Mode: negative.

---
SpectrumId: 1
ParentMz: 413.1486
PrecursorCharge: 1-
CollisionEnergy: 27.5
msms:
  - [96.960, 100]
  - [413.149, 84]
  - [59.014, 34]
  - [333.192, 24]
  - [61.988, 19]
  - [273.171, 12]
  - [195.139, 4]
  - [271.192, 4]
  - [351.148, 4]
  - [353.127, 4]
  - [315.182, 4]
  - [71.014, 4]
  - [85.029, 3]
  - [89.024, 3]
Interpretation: Composition C16H29O10S-; not identified further.
Peak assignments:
- 59.014: C2H3O2-
- 96.960: HO4S-
- 195.139: C12H19O2-
- 271.192: C15H27O4-
- 273.171: C14H25O5-
- 333.192: C16H29O7- (loss of SO3)
- 351.148: C15H27O7S- (loss of CH2O3)
- 413.149: precursor

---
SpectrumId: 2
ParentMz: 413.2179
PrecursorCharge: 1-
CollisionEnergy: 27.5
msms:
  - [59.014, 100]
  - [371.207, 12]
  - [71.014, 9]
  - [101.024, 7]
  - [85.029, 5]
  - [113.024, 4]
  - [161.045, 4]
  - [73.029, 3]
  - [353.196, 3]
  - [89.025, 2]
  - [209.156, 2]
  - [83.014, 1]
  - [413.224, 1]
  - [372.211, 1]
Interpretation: C21H33O8-; most likely C21H34O8 as [M-H]-. No structure assigned.
Possible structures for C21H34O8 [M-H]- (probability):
- CC(=O)OC1C(OC(C)CCC2C(C)=CC(=O)CC2(C)C)OC(CO)C(O)C1O (in silico): 10%
- other: 90%
Peak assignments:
- 59.014: C2H3O2-
- 71.014: C3H3O2-
- 85.029: C4H5O2-
- 101.024: C4H5O3-
- 113.024: C5H5O3-
- 371.207: C19H31O7- (loss of C2H2O)
- 413.224: precursor

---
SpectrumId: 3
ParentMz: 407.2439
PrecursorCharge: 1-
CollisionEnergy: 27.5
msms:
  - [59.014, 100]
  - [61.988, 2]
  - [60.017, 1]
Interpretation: Composition C23H35O6-; not identified further.
Peak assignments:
- 59.014: C2H3O2-

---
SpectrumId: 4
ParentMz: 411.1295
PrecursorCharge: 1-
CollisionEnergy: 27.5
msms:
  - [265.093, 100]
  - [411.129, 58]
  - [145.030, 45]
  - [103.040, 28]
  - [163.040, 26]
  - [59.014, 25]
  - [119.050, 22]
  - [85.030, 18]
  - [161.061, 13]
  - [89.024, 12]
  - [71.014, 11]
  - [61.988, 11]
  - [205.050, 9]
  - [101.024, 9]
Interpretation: Composition C19H23O10-; not identified further. Likely class: Cinnamic acids and derivatives.
Peak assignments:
- 59.014: C2H3O2-
- 71.014: C3H3O2-
- 85.030: C4H5O2-
- 89.024: C3H5O3-
- 101.024: C4H5O3-
- 103.040: C4H7O3-
- 119.050: C8H7O-
- 145.030: C9H5O2-
- 161.061: C10H9O2-
- 163.040: C9H7O3-
- 205.050: C11H9O4-
- 265.093: C10H17O8-
- 411.129: precursor

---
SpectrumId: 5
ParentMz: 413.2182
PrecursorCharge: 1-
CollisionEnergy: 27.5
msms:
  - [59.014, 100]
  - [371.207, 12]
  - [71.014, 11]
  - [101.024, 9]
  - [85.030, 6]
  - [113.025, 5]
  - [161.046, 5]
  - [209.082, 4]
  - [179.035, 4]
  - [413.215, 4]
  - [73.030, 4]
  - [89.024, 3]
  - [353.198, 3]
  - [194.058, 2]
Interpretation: Composition C21H33O8-; not identified further.
Peak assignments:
- 59.014: C2H3O2-
- 71.014: C3H3O2-
- 85.030: C4H5O2-
- 101.024: C4H5O3-
- 113.025: C5H5O3-
- 161.046: C6H9O5-
- 209.082: C11H13O4-
- 413.215: precursor

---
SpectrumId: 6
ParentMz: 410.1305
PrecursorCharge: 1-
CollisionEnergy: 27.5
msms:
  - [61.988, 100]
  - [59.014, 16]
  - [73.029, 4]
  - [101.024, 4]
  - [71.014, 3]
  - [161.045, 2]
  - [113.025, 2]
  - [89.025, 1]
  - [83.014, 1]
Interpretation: Level 4: C15H24NO12-.
Peak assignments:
- 59.014: C2H3O2-

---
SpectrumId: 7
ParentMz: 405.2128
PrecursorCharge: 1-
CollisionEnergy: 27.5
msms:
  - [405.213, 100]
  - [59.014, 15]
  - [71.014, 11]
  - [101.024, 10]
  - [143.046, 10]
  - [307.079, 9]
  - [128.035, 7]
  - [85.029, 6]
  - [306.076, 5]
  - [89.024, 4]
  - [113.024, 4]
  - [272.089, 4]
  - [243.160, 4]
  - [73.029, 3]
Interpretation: C19H33O9-; most likely C19H34O9 as [M-H]-. No structure assigned.
Peak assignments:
- 59.014: C2H3O2-
- 71.014: C3H3O2-
- 73.029: C3H5O2-
- 85.029: C4H5O2-
- 89.024: C3H5O3-
- 101.024: C4H5O3-
- 113.024: C5H5O3-
- 243.160: C13H23O4-
- 405.213: precursor

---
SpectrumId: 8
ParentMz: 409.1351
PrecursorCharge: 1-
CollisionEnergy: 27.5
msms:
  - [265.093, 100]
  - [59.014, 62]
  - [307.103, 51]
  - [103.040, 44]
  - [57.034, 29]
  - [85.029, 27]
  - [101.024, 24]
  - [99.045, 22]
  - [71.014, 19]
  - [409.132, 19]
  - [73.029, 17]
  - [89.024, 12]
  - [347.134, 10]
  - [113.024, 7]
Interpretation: Composition C16H25O12-; not identified further.
Peak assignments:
- 57.034: C3H5O-
- 59.014: C2H3O2-
- 71.014: C3H3O2-
- 73.029: C3H5O2-
- 85.029: C4H5O2-
- 89.024: C3H5O3-
- 99.045: C5H7O2-
- 101.024: C4H5O3-
- 103.040: C4H7O3-
- 113.024: C5H5O3-
- 265.093: C10H17O8-
- 307.103: C12H19O9-
- 409.132: precursor

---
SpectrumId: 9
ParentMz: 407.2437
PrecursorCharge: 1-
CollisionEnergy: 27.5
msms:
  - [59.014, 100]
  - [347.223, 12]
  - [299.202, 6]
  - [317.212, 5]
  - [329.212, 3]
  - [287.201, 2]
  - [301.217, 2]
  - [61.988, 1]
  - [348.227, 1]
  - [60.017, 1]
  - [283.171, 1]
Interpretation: Composition C23H35O6-; not identified further.
Peak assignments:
- 59.014: C2H3O2-
- 299.202: C20H27O2-
- 317.212: C20H29O3- (loss of C3H6O3)
- 347.223: C21H31O4- (loss of C2H4O2)

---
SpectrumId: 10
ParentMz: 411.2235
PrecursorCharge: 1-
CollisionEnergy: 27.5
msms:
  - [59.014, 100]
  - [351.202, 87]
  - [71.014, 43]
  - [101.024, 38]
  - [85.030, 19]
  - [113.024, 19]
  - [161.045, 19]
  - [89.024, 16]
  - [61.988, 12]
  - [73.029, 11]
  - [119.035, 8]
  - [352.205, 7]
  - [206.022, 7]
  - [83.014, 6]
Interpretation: Composition C18H35O10-; not identified further. Likely class: Fatty Acyls.
Peak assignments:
- 59.014: C2H3O2-
- 71.014: C3H3O2-
- 73.029: C3H5O2-
- 83.014: C4H3O2-
- 85.030: C4H5O2-
- 89.024: C3H5O3-
- 101.024: C4H5O3-
- 113.024: C5H5O3-
- 119.035: C4H7O4-
- 161.045: C6H9O5-

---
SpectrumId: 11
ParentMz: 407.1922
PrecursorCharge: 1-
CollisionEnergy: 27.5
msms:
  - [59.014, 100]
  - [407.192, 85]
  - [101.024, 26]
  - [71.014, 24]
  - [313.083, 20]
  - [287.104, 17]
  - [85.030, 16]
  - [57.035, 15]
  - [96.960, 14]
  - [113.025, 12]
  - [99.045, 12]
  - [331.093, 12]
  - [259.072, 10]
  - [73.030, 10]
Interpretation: Composition C18H31O10-; not identified further.
Peak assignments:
- 57.035: C3H5O-
- 59.014: C2H3O2-
- 71.014: C3H3O2-
- 73.030: C3H5O2-
- 85.030: C4H5O2-
- 99.045: C5H7O2-
- 101.024: C4H5O3-
- 113.025: C5H5O3-
- 407.192: precursor

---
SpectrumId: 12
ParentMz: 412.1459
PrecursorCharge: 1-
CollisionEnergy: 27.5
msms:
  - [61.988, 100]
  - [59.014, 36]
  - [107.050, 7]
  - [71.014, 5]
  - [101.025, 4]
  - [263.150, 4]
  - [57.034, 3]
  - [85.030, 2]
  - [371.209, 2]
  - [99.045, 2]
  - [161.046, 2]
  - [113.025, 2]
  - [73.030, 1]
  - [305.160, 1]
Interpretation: Precursor ion composition C15H26NO12-; no structure assigned.
Peak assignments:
- 59.014: C2H3O2-
- 71.014: C3H3O2-
- 101.025: C4H5O3-
- 107.050: C7H7O-

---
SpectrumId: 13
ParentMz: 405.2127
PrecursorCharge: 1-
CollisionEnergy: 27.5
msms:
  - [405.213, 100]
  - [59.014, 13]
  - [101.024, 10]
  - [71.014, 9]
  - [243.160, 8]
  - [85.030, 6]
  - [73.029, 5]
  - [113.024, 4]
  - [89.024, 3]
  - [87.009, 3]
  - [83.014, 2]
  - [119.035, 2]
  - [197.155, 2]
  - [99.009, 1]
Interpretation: Composition C19H33O9-; not identified further.
Peak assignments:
- 59.014: C2H3O2-
- 71.014: C3H3O2-
- 73.029: C3H5O2-
- 83.014: C4H3O2-
- 85.030: C4H5O2-
- 87.009: C3H3O3-
- 89.024: C3H5O3-
- 99.009: C4H3O3-
- 101.024: C4H5O3-
- 113.024: C5H5O3-
- 119.035: C4H7O4-
- 197.155: C12H21O2-
- 243.160: C13H23O4-
- 405.213: precursor

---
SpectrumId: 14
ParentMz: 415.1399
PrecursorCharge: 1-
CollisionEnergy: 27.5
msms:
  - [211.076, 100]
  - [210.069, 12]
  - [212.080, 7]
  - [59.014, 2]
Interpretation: C22H23O8-; most likely C22H24O8 as [M-H]-. No structure assigned. Likely class: Stilbenes.
Peak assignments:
- 210.069: C14H10O2-•
- 211.076: C14H11O2-

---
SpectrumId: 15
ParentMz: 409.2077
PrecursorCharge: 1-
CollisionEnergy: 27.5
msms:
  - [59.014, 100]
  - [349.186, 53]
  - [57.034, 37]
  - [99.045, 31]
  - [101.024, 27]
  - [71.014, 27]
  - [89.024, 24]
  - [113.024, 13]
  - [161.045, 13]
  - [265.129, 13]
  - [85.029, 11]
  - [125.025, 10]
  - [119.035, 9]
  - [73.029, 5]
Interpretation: Composition C18H33O10-; not identified further.
Peak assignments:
- 57.034: C3H5O-
- 59.014: C2H3O2-
- 71.014: C3H3O2-
- 73.029: C3H5O2-
- 85.029: C4H5O2-
- 89.024: C3H5O3-
- 99.045: C5H7O2-
- 101.024: C4H5O3-
- 113.024: C5H5O3-
- 119.035: C4H7O4-
- 125.025: C6H5O3-
- 161.045: C6H9O5-

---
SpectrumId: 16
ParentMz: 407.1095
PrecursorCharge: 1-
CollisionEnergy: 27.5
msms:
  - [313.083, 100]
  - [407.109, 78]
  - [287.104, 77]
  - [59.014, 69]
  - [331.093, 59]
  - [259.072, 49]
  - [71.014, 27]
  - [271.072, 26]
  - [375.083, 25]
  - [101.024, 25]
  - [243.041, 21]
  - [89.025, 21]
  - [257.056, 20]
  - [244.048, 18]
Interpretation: C18H19N2O9-; most likely C18H20N2O9 as [M-H]-. No structure assigned.
Peak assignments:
- 59.014: C2H3O2-
- 71.014: C3H3O2-
- 89.025: C3H5O3-
- 101.024: C4H5O3-
- 243.041: C12H7N2O4-
- 271.072: C14H11N2O4-
- 287.104: C15H15N2O4-
- 313.083: C16H13N2O5- (loss of C2H6O4)
- 331.093: C16H15N2O6- (loss of C2H4O3)
- 407.109: precursor

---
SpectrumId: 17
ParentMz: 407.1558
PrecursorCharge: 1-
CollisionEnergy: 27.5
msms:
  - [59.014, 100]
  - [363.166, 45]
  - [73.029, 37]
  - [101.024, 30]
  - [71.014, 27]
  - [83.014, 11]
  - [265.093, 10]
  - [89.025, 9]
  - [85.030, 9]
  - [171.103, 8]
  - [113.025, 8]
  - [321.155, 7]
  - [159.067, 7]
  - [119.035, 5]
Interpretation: Composition C17H27O11-; not identified further.
Peak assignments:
- 59.014: C2H3O2-
- 71.014: C3H3O2-
- 73.029: C3H5O2-
- 83.014: C4H3O2-
- 85.030: C4H5O2-
- 89.025: C3H5O3-
- 101.024: C4H5O3-
- 113.025: C5H5O3-
- 119.035: C4H7O4-
- 159.067: C7H11O4-
- 171.103: C9H15O3-
- 265.093: C10H17O8-
- 363.166: C16H27O9- (loss of CO2)

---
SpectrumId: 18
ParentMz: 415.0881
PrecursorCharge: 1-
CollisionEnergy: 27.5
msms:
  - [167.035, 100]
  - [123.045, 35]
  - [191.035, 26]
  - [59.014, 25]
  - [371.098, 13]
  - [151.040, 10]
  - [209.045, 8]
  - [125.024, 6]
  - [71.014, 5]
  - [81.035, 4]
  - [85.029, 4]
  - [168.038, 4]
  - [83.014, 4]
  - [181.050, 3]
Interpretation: C17H19O12-; most likely C17H20O12 as [M-H]-. No structure assigned. Likely class: Organooxygen compounds.
Possible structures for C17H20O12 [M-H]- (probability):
- CC(=O)c1c(O)cc(OC2OC(COC(=O)CC(=O)O)C(O)C(O)C2O)cc1O (in silico): 9%
- CC(=O)c1c(O)cc(O)cc1OC1OC(COC(=O)CC(=O)O)C(O)C(O)C1O (in silico): 3%
- other: 88%
Peak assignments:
- 59.014: C2H3O2-
- 71.014: C3H3O2-
- 81.035: C5H5O-
- 123.045: C7H7O2-
- 125.024: C6H5O3-
- 151.040: C8H7O3-
- 167.035: C8H7O4-
- 191.035: C10H7O4-
- 209.045: C10H9O5-
- 371.098: C16H19O10- (loss of CO2)

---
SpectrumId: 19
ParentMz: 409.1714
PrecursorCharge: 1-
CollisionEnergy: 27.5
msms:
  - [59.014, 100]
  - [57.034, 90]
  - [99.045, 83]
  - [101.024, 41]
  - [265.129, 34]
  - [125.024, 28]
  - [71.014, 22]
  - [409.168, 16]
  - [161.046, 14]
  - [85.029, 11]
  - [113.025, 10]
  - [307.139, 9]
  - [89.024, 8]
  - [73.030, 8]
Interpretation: Composition C17H29O11-; not identified further.
Peak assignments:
- 57.034: C3H5O-
- 59.014: C2H3O2-
- 71.014: C3H3O2-
- 73.030: C3H5O2-
- 85.029: C4H5O2-
- 89.024: C3H5O3-
- 99.045: C5H7O2-
- 101.024: C4H5O3-
- 113.025: C5H5O3-
- 125.024: C6H5O3-
- 161.046: C6H9O5-
- 265.129: C11H21O7-
- 409.168: precursor

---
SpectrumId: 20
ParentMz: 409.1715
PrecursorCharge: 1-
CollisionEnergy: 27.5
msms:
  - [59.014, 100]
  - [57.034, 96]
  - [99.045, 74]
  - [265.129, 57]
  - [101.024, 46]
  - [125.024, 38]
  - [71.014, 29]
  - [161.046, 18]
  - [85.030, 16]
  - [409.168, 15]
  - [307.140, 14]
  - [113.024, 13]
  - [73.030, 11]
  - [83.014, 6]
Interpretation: Composition C17H29O11-; not identified further.
Peak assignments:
- 57.034: C3H5O-
- 59.014: C2H3O2-
- 71.014: C3H3O2-
- 73.030: C3H5O2-
- 83.014: C4H3O2-
- 85.030: C4H5O2-
- 99.045: C5H7O2-
- 101.024: C4H5O3-
- 113.024: C5H5O3-
- 125.024: C6H5O3-
- 161.046: C6H9O5-
- 307.140: C13H23O8-
- 409.168: precursor

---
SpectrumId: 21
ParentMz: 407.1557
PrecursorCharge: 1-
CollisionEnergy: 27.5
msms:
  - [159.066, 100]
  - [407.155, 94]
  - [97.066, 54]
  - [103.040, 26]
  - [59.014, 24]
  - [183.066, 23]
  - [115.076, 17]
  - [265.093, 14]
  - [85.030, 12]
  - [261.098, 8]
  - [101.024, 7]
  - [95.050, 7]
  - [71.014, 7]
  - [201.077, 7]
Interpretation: C17H27O11-; most likely C17H28O11 as [M-H]-. No structure assigned.
Possible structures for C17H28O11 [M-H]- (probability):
- CC(C)(OC1OC(COC(=O)CCCCCC(=O)O)C(O)C(O)C1O)C(=O)O (in silico): 13%
- O=C(O)CCCCCC(=O)OCC1OC(OCCCC(=O)O)C(O)C(O)C1O (in silico): 7%
- other: 80%
Peak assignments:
- 59.014: C2H3O2-
- 71.014: C3H3O2-
- 85.030: C4H5O2-
- 95.050: C6H7O-
- 97.066: C6H9O-
- 101.024: C4H5O3-
- 103.040: C4H7O3-
- 115.076: C6H11O2-
- 159.066: C7H11O4-
- 183.066: C9H11O4-
- 201.077: C9H13O5-
- 265.093: C10H17O8-
- 407.155: precursor

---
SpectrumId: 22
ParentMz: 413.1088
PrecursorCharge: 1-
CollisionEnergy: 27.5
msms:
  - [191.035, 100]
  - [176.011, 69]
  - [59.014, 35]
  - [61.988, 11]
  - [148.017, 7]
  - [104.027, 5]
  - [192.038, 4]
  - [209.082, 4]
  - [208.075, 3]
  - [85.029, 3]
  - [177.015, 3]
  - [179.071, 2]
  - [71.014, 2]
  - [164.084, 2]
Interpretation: Composition C18H21O11-; not identified further. Likely class: Coumarins and derivatives.
Peak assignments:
- 59.014: C2H3O2-
- 191.035: C10H7O4-

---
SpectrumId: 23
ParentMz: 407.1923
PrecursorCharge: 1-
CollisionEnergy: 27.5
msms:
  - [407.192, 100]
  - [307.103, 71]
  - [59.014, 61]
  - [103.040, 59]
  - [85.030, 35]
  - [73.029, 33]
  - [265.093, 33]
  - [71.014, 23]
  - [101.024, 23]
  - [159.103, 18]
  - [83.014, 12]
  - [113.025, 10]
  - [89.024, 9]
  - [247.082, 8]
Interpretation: C18H31O10-; most likely C18H32O10 as [M-H]-. No structure assigned.
Peak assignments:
- 59.014: C2H3O2-
- 71.014: C3H3O2-
- 73.029: C3H5O2-
- 83.014: C4H3O2-
- 85.030: C4H5O2-
- 89.024: C3H5O3-
- 101.024: C4H5O3-
- 103.040: C4H7O3-
- 113.025: C5H5O3-
- 159.103: C8H15O3-
- 247.082: C10H15O7-
- 265.093: C10H17O8-
- 307.103: C12H19O9-
- 407.192: precursor

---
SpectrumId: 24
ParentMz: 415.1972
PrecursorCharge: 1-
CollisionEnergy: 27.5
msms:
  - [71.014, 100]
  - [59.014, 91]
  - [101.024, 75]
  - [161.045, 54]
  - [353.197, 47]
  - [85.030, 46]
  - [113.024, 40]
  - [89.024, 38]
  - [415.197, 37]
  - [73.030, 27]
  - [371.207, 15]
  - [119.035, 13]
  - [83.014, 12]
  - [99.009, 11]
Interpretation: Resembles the [M-H]- spectrum of a known compound (CC1(C)C2CC=C(COC3OC(COC4OCC(O)(CO)C4O)C(O)C(O)C3O)C1C2, m/z 445.2079); the precursor differs by -CH2O. That gives C20H32O9 ([M-H]-). Treat the relationship as a lead only.
Peak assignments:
- 59.014: C2H3O2-
- 71.014: C3H3O2-
- 73.030: C3H5O2-
- 83.014: C4H3O2-
- 85.030: C4H5O2-
- 89.024: C3H5O3-
- 99.009: C4H3O3-
- 101.024: C4H5O3-
- 113.024: C5H5O3-
- 119.035: C4H7O4-
- 161.045: C6H9O5-
- 415.197: precursor

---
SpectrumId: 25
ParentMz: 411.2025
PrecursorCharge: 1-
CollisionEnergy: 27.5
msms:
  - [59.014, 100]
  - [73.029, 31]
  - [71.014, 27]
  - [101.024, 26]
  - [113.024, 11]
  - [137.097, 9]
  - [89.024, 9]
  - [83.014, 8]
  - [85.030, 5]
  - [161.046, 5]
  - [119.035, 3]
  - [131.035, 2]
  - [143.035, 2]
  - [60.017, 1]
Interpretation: C21H31O8-; most likely C21H32O8 as [M-H]-. No structure assigned.
Possible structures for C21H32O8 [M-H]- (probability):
- CC(=O)OCC1OC(OC(C)C=CC2C(C)=CC(=O)CC2(C)C)C(O)C(O)C1O: 29%
- CC(=O)OC1C(OC(C)C=CC2C(C)=CC(=O)CC2(C)C)OC(CO)C(O)C1O (in silico): 3%
- other: 68%
Peak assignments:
- 59.014: C2H3O2-
- 71.014: C3H3O2-
- 73.029: C3H5O2-
- 83.014: C4H3O2-
- 85.030: C4H5O2-
- 89.024: C3H5O3-
- 101.024: C4H5O3-
- 113.024: C5H5O3-
- 137.097: C9H13O-
- 161.046: C6H9O5-

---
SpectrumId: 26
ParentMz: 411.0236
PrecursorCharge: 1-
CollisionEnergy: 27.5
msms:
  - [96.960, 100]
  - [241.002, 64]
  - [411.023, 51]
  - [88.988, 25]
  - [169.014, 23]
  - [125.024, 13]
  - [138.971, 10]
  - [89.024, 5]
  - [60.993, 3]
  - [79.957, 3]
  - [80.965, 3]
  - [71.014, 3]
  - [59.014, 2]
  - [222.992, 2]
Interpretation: Composition C13H15O13S-; not identified further.
Peak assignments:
- 88.988: C2HO4-
- 89.024: C3H5O3-
- 96.960: HO4S-
- 125.024: C6H5O3-
- 138.971: C2H3O5S-
- 169.014: C7H5O5-
- 241.002: C6H9O8S-
- 411.023: precursor

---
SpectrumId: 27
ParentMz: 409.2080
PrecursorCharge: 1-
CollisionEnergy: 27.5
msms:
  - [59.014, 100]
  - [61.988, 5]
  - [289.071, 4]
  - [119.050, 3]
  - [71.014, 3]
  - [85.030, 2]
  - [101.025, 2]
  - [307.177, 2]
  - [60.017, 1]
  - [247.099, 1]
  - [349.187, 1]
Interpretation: Tentative composition C18H33O10-.
Peak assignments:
- 59.014: C2H3O2-

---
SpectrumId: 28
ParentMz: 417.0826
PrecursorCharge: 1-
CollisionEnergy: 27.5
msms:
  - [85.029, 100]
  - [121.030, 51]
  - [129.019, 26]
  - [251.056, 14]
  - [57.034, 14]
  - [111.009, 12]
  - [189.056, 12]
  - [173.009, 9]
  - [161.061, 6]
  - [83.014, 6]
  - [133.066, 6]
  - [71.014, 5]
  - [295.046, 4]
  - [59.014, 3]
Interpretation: C20H17O10-; most likely C20H18O10 as [M-H]-. No structure assigned.
Peak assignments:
- 57.034: C3H5O-
- 71.014: C3H3O2-
- 83.014: C4H3O2-
- 85.029: C4H5O2-
- 111.009: C5H3O3-
- 121.030: C7H5O2-
- 129.019: C5H5O4-
- 133.066: C9H9O-
- 161.061: C10H9O2-
- 173.009: C6H5O6-
- 189.056: C11H9O3-
- 251.056: C12H11O6-
- 295.046: C13H11O8-

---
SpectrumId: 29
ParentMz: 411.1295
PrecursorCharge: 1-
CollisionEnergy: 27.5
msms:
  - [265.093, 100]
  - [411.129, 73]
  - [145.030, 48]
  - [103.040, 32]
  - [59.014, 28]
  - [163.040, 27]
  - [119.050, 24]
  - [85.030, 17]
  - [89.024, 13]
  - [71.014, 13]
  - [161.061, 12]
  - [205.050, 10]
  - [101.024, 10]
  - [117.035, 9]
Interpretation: Composition C19H23O10-; not identified further. Likely class: Cinnamic acids and derivatives.
Peak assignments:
- 59.014: C2H3O2-
- 71.014: C3H3O2-
- 85.030: C4H5O2-
- 89.024: C3H5O3-
- 101.024: C4H5O3-
- 103.040: C4H7O3-
- 117.035: C8H5O-
- 119.050: C8H7O-
- 145.030: C9H5O2-
- 161.061: C10H9O2-
- 163.040: C9H7O3-
- 205.050: C11H9O4-
- 265.093: C10H17O8-
- 411.129: precursor

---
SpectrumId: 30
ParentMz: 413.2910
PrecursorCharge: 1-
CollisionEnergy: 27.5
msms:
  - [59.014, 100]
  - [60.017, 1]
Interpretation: Composition C23H41O6-; not identified further.
Peak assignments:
- 59.014: C2H3O2-

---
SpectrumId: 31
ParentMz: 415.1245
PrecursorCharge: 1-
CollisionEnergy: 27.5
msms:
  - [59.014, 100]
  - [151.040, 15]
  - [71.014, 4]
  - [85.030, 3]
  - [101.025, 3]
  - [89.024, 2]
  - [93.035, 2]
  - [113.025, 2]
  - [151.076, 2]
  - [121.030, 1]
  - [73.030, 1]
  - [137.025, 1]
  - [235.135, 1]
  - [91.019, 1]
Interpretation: C18H23O11-; most likely C18H24O11 as [M-H]-. No structure assigned.
Peak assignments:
- 59.014: C2H3O2-
- 151.040: C8H7O3-

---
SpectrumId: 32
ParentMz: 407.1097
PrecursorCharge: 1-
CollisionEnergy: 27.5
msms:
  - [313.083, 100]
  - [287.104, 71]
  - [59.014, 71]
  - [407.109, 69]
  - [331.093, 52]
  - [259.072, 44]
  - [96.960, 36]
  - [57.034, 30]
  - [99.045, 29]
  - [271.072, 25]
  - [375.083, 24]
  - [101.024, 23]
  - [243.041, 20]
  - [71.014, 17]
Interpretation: C18H19N2O9-; most likely C18H20N2O9 as [M-H]-. No structure assigned.
Peak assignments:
- 57.034: C3H5O-
- 59.014: C2H3O2-
- 71.014: C3H3O2-
- 99.045: C5H7O2-
- 101.024: C4H5O3-
- 243.041: C12H7N2O4-
- 271.072: C14H11N2O4-
- 287.104: C15H15N2O4-
- 313.083: C16H13N2O5- (loss of C2H6O4)
- 331.093: C16H15N2O6- (loss of C2H4O3)
- 407.109: precursor

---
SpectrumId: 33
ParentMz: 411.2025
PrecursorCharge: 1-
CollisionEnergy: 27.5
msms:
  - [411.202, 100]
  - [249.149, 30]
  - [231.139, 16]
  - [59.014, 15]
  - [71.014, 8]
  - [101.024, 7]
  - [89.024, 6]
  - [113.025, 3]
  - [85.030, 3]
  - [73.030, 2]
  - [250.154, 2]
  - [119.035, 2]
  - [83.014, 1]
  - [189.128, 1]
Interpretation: C21H31O8-; most likely C21H32O8 as [M-H]-. No structure assigned. Likely class: Prenol lipids.
Peak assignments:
- 59.014: C2H3O2-
- 71.014: C3H3O2-
- 73.030: C3H5O2-
- 83.014: C4H3O2-
- 85.030: C4H5O2-
- 89.024: C3H5O3-
- 101.024: C4H5O3-
- 113.025: C5H5O3-
- 119.035: C4H7O4-
- 189.128: C13H17O-
- 231.139: C15H19O2-
- 249.149: C15H21O3-
- 411.202: precursor

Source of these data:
Source given for the study: Melia azedarach
Acquired on: Q Exactive
Study: Reference metabolome of Melia azedarach, several tissues, redundant spectra removed
